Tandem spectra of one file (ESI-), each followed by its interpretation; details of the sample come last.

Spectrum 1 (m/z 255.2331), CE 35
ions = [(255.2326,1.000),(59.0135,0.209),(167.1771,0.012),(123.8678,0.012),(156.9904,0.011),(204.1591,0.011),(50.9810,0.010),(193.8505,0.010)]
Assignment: The ion is C16H31O2-. May be an in-source fragment. Confidence 0.94. tR 1.4 min.
Peaks: 59.0135 = C2H3O2-; 255.2326 = C16H31O2- (precursor)

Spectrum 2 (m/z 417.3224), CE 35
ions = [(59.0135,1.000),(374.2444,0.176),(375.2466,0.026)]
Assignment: The ion is C23H45O6-. Confidence 0.98. tR 1.2 min.
Peaks: 59.0135 = C2H3O2-

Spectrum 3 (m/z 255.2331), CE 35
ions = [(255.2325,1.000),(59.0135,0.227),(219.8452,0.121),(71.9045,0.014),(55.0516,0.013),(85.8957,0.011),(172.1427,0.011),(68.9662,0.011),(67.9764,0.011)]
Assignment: The ion is C16H31O2-. May be an in-source fragment. Confidence 0.98. tR 1.4 min.
Peaks: 59.0135 = C2H3O2-; 255.2325 = C16H31O2- (precursor)

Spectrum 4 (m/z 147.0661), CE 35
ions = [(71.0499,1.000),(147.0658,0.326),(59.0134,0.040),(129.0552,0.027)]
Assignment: The ion is C6H11O4-. Confidence 0.99. tR 1.4 min.
Peaks: 71.0499 = C4H7O- (loss of C2H4O3); 147.0658 = C6H11O4- (precursor)

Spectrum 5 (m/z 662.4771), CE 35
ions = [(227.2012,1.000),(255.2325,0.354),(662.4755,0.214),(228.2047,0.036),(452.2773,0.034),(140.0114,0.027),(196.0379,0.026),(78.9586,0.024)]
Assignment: PE 14:0_16:0, C35H70NO8P, [M-H]-; phosphatidylethanolamine by its class-specific fragments. tR 1.4 min.
Peaks: 227.2012 = C14H27O2-; 255.2325 = C16H31O2-; 662.4755 = C35H69NO8P- (precursor)

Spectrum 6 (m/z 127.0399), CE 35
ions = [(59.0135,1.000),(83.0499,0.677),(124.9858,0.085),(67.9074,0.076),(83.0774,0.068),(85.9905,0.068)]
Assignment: The ion is C6H7O3-. Confidence 0.94. tR 1.5 min.
Peaks: 59.0135 = C2H3O2- (loss of C4H4O); 83.0499 = C5H7O- (loss of CO2)

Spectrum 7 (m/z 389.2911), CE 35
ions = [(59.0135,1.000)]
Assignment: The ion is C21H41O6-. Confidence 0.95. tR 1.4 min.
Peaks: 59.0135 = C2H3O2-

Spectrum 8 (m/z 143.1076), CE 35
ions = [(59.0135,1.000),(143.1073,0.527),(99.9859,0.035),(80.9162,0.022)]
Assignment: Likely formula C8H16O2 ([M-H]-, ion C8H15O2-). Confidence 0.90. tR 1.3 min.
Structure candidates for C8H16O2 [M-H]-, most likely first: Hexyl acetate, CCCCCCOC(C)=O 0.23; something else 0.77
Peaks: 59.0135 = C2H3O2- (loss of C6H12); 143.1073 = C8H15O2- (precursor)

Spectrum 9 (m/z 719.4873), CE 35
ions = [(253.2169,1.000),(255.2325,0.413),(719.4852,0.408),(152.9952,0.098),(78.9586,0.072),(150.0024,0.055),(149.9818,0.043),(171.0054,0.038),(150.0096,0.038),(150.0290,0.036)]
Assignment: PG 16:0_16:1, C38H73O10P, [M-H]-; phosphatidylglycerol (or its isomer BMP) by its class-specific fragments. tR 1.5 min.
Peaks: 78.9586 = O3P-; 152.9952 = C3H6O5P-; 253.2169 = C16H29O2-; 255.2325 = C16H31O2-; 719.4852 = C38H72O10P- (precursor)

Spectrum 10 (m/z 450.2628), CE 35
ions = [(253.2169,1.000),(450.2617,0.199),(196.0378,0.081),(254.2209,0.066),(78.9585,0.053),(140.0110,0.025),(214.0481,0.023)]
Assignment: [M-H]- of LPE 16:1, C21H42NO7P (rule-based lipid annotation). tR 1.4 min.
Peaks: 78.9585 = O3P-; 196.0378 = C5H11NO5P-; 253.2169 = C16H29O2-; 450.2617 = C21H41NO7P- (precursor)

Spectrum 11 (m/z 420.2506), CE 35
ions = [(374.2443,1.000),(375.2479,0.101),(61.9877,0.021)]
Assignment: Ion formula probably C22H34N3O5-. Confidence 0.66. tR 1.3 min.
Peaks: 374.2443 = C21H32N3O3- (loss of CH2O2)

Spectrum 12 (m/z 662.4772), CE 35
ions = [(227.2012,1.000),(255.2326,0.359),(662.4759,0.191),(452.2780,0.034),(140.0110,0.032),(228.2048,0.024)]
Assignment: phosphatidylethanolamine; PE 14:0_16:0; C35H70NO8P; [M-H]-. tR 1.6 min.
Peaks: 227.2012 = C14H27O2-; 255.2326 = C16H31O2-; 662.4759 = C35H69NO8P- (precursor)

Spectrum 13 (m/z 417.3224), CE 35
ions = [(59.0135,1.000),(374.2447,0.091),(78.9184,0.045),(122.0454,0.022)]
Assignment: The ion is C23H45O6-. Confidence 0.98. tR 1.4 min.
Peaks: 59.0135 = C2H3O2-

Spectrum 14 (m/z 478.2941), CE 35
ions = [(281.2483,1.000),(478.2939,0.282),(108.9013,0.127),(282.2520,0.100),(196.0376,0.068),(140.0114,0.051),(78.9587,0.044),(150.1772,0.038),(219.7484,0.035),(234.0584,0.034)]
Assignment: Fragments are those of a lysophosphatidylethanolamine. Mass fits LPE 18:1, C23H46NO7P, as [M-H]-. tR 1.5 min.
Peaks: 78.9587 = O3P-; 140.0114 = C2H7NO4P-; 196.0376 = C5H11NO5P-; 281.2483 = C18H33O2-; 478.2939 = C23H45NO7P- (precursor)

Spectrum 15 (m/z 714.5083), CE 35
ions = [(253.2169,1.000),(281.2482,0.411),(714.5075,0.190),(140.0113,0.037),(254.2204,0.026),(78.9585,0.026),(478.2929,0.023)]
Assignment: PE 16:1_18:1, C39H74NO8P, [M-H]-; phosphatidylethanolamine by its class-specific fragments. Chain lengths come from the fragments; sn-positions and double-bond positions are open. tR 1.6 min.
Peaks: 253.2169 = C16H29O2-; 281.2482 = C18H33O2-; 714.5075 = C39H73NO8P- (precursor)

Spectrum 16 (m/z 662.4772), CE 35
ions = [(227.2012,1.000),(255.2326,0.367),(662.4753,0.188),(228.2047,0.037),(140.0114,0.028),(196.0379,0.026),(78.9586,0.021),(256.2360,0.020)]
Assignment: Level 3: PE 14:0_16:0 | C35H70NO8P | [M-H]-. tR 1.7 min.
Peaks: 227.2012 = C14H27O2-; 255.2326 = C16H31O2-; 662.4753 = C35H69NO8P- (precursor)

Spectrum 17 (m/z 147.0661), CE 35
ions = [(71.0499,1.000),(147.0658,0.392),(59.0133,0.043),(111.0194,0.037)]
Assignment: The ion is C6H11O4-. Confidence 1.00. tR 1.7 min.
Peaks: 59.0133 = C2H3O2- (loss of C4H8O2); 71.0499 = C4H7O- (loss of C2H4O3); 147.0658 = C6H11O4- (precursor)

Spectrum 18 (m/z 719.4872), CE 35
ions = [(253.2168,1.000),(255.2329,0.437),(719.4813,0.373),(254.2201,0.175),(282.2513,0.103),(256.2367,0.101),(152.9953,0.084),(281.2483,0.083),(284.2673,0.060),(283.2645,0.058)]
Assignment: [M-H]- of PG 16:0_16:1, C38H73O10P (rule-based lipid annotation). Double-bond positions are not determined. tR 1.3 min.
Peaks: 152.9953 = C3H6O5P-; 253.2168 = C16H29O2-; 255.2329 = C16H31O2-; 281.2483 = C18H33O2-; 719.4813 = C38H72O10P- (precursor)

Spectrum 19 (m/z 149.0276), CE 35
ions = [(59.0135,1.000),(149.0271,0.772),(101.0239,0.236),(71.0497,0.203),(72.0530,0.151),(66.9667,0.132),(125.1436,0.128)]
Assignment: Ion formula probably C5H9O3S-. Confidence 0.72. tR 1.4 min.
Peaks: 59.0135 = C2H3O2- (loss of C3H6OS); 71.0497 = C4H7O- (loss of CH2O2S); 101.0239 = C4H5O3- (loss of CH4S); 149.0271 = C5H9O3S- (precursor)

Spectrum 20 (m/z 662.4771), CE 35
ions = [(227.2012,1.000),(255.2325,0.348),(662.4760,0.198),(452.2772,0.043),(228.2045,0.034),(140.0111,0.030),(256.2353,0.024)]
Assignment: [M-H]- of PE 14:0_16:0, C35H70NO8P (rule-based lipid annotation). tR 1.5 min.
Peaks: 227.2012 = C14H27O2-; 255.2325 = C16H31O2-; 452.2772 = C21H43NO7P-; 662.4760 = C35H69NO8P- (precursor)

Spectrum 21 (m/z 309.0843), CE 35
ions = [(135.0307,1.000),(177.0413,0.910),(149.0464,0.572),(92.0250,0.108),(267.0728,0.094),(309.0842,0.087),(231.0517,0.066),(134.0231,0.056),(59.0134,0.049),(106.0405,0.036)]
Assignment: The ion is C12H13N4O6-. Confidence 1.00. tR 1.7 min.
Peaks: 59.0134 = C2H3O2-; 92.0250 = C4H2N3-; 135.0307 = C5H3N4O-; 149.0464 = C6H5N4O-; 177.0413 = C7H5N4O2-; 231.0517 = C10H7N4O3- (loss of C2H6O3); 267.0728 = C10H11N4O5- (loss of C2H2O); 309.0842 = C12H13N4O6- (precursor)

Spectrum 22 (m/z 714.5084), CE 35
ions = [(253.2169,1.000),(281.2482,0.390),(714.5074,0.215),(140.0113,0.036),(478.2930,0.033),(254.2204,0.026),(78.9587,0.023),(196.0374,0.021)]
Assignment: Fragments are those of a phosphatidylethanolamine. Mass fits PE 16:1_18:1, C39H74NO8P, as [M-H]-. Chain lengths come from the fragments; sn-positions and double-bond positions are open. tR 1.7 min.
Peaks: 253.2169 = C16H29O2-; 281.2482 = C18H33O2-; 714.5074 = C39H73NO8P- (precursor)

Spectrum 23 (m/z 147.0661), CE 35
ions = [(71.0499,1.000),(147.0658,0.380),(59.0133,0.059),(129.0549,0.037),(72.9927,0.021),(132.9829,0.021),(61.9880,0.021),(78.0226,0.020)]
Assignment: The ion is C6H11O4-. Confidence 0.99. tR 1.6 min.
Peaks: 59.0133 = C2H3O2- (loss of C4H8O2); 71.0499 = C4H7O- (loss of C2H4O3); 147.0658 = C6H11O4- (precursor)

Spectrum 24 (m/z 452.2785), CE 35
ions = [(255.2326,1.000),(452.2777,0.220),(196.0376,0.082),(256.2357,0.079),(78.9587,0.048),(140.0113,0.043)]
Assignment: lysophosphatidylethanolamine; LPE 16:0; C21H44NO7P; [M-H]-. The spectrum gives chain length, not branching or attachment site. tR 1.4 min.
Peaks: 78.9587 = O3P-; 140.0113 = C2H7NO4P-; 196.0376 = C5H11NO5P-; 255.2326 = C16H31O2-; 452.2777 = C21H43NO7P- (precursor)

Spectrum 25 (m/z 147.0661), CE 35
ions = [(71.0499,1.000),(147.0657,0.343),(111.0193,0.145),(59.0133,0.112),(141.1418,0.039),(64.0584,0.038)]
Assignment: The ion is C6H11O4-. Confidence 0.98. tR 1.7 min.
Peaks: 59.0133 = C2H3O2- (loss of C4H8O2); 71.0499 = C4H7O- (loss of C2H4O3); 147.0657 = C6H11O4- (precursor)

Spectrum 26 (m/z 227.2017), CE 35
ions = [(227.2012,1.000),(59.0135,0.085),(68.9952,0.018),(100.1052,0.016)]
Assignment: The ion is C14H27O2-. May be an in-source fragment. Confidence 1.00. tR 1.4 min.
Peaks: 59.0135 = C2H3O2-; 227.2012 = C14H27O2- (precursor)

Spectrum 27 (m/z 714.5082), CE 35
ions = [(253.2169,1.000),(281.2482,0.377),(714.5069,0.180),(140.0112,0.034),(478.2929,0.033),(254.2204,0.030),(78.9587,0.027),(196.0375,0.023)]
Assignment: Lipid: PE 16:1_18:1 (C39H74NO8P, [M-H]-). Double-bond positions are not determined. tR 1.4 min.
Peaks: 253.2169 = C16H29O2-; 281.2482 = C18H33O2-; 714.5069 = C39H73NO8P- (precursor)

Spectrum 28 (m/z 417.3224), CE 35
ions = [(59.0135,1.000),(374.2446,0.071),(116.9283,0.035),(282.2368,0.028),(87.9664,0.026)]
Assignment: The ion is C23H45O6-. Confidence 0.98. tR 1.5 min.
Peaks: 59.0135 = C2H3O2-

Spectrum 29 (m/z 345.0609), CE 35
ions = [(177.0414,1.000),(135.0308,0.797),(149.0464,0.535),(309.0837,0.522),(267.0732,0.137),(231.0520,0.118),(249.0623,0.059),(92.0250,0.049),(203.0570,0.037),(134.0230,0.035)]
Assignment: Likely formula C12H14N4O6 ([M+Cl]-, ion C12H14ClN4O6-). Confidence 0.98. tR 1.7 min.
Structure candidates for C12H14N4O6 [M+Cl]-, most likely first: CC(=O)OCC1OC(n2cnc3c(=O)[nH]cnc32)C(O)C1O 0.10; something else 0.90
Peaks: 92.0250 = C4H2N3-; 135.0308 = C5H3N4O-; 149.0464 = C6H5N4O-; 177.0414 = C7H5N4O2-; 231.0520 = C10H7N4O3-; 249.0623 = C10H9N4O4- (loss of C2H5ClO2); 267.0732 = C10H11N4O5- (loss of C2H3ClO); 309.0837 = C12H13N4O6- (loss of HCl)

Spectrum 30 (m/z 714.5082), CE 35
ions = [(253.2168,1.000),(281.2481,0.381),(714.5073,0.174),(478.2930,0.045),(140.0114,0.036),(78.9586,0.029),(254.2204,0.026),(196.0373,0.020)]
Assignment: [M-H]- of PE 16:1_18:1, C39H74NO8P (rule-based lipid annotation). tR 1.5 min.
Peaks: 253.2168 = C16H29O2-; 281.2481 = C18H33O2-; 478.2930 = C23H45NO7P-; 714.5073 = C39H73NO8P- (precursor)

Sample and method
Species: Vibrio cholerae
Instrument: Thermo Fusion Orbitrap
Strain: N16961 background
Genotype: wild type
Material: bacterial cells
Method: hilic neg
Run details: sample source: Bacterial origin
Dataset: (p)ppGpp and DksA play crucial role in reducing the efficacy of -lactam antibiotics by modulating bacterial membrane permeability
